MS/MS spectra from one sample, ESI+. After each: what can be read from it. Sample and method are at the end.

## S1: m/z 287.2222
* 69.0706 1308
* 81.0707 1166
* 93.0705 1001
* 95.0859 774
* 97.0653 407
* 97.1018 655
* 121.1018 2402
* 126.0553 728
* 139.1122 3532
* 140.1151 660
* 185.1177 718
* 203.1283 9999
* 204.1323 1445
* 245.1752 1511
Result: Likely formula C16H30O4 ([M+H]+, ion C16H31O4+). Likely class: Fatty Acyls. RT = 24.2 min.
Peak assignments: 69.0706 = C5H9+; 81.0707 = C6H9+; 93.0705 = C7H9+; 95.0859 = C7H11+; 97.0653 = C6H9O+; 97.1018 = C7H13+; 121.1018 = C9H13+; 139.1122 = C9H15O+; 185.1177 = C10H17O3+; 203.1283 = C10H19O4+ (loss of C6H12); 245.1752 = C13H25O4+ (loss of C3H6)
Possible structures for C16H30O4 [M+H]+ (probability): 30% Diisopropyl sebacate, CC(C)OC(=O)CCCCCCCCC(=O)OC(C)C; 70% not listed

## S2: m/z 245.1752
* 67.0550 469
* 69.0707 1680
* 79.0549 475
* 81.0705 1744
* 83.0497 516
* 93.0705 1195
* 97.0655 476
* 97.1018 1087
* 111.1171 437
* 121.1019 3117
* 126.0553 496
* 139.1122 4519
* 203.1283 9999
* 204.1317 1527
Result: Likely formula C13H24O4 ([M+H]+, ion C13H25O4+). Likely class: Fatty Acyls. RT = 24.2 min.
Peak assignments: 67.0550 = C5H7+; 69.0707 = C5H9+; 79.0549 = C6H7+; 81.0705 = C6H9+; 83.0497 = C5H7O+; 93.0705 = C7H9+; 97.0655 = C6H9O+; 97.1018 = C7H13+; 111.1171 = C8H15+; 121.1019 = C9H13+; 139.1122 = C9H15O+; 203.1283 = C10H19O4+ (loss of C3H6)

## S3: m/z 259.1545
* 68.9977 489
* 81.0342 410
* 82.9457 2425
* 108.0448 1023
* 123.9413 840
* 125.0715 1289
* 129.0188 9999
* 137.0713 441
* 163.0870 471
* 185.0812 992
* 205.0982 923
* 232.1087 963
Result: Likely formula C13H22O5 ([M+H]+, ion C13H23O5+). RT = 24.3 min.
Peak assignments: 68.9977 = C3HO2+; 81.0342 = C5H5O+; 129.0188 = C5H5O4+; 185.0812 = C9H13O4+ (loss of C4H10O)
Possible structures for C13H22O5 [M+H]+ (probability): 9% dibutyl 3-oxopentanedioate, CCCCOC(=O)CC(=O)CC(=O)OCCCC; 9% dibutyl 2-acetylpropanedioate, CCCCOC(=O)C(C(C)=O)C(=O)OCCCC; 82% not listed

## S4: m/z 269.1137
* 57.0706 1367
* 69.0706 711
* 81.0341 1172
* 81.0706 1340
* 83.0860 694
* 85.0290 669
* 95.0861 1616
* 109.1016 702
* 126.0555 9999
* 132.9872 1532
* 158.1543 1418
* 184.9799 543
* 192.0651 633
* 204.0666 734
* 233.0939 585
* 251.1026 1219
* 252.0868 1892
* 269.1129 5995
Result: Unassigned. RT = 24.3 min

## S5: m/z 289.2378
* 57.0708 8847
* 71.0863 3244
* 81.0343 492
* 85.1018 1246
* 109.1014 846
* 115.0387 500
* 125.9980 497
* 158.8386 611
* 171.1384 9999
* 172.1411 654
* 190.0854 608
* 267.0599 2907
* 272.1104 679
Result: Likely formula C16H32O4 ([M+H]+, ion C16H33O4+). Likely class: Fatty Acyls. RT = 24.3 min.
Peak assignments: 57.0708 = C4H9+; 71.0863 = C5H11+; 81.0343 = C5H5O+; 85.1018 = C6H13+; 109.1014 = C8H13+; 115.0387 = C5H7O3+; 171.1384 = C10H19O2+
Possible structures for C16H32O4 [M+H]+ (probability): 43% 2-(2-butoxyethoxy)ethyl 2-ethylhexanoate, CCCCOCCOCCOC(=O)C(CC)CCCC; 4% CCCCOCCOCCOC(=O)C(CCC)CCC (in silico); 53% not listed

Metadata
Source: Cyrtopodium glutiniferum
MS platform: Q Exactive Plus
Preparation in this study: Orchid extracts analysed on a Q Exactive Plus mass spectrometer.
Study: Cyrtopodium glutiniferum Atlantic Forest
